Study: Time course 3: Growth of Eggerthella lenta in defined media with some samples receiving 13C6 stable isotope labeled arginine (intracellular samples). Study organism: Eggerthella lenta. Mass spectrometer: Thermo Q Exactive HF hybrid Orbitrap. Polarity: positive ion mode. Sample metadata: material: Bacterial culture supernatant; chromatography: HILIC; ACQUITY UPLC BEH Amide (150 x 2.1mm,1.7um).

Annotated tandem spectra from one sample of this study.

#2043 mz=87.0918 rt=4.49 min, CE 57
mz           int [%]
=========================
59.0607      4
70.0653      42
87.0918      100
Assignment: Composition C4H11N2+; not identified further. Confidence 1.00.
Fragment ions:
- 87.0918 precursor
- 70.0653 C4H8N+ (NH3 lost)
- 59.0607 C2H7N2+ (C2H4 lost)
Structure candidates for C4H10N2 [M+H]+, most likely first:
- 3-iminobutan-2-amine, CC(=N)C(C)N 0.11
- 2-methylcyclopropane-1,1-diamine, CC1CC1(N)N 0.06
- not listed 0.83

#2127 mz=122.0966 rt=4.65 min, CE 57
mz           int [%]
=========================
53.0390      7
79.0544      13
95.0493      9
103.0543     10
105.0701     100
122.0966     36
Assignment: Composition C8H12N+; not identified further. Confidence 1.00.
Fragment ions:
- 122.0966 precursor
- 105.0701 C8H9+ (NH3 lost)
- 79.0544 C6H7+ (C2H5N lost)
- 53.0390 C4H5+ (C4H7N lost)

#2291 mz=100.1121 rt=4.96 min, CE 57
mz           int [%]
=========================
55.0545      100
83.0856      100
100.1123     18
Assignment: Composition C6H14N+; not identified further. Confidence 1.00.
Fragment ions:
- 100.1123 precursor
- 83.0856 C6H11+ (NH3 lost)
- 55.0545 C4H7+ (C2H7N lost)
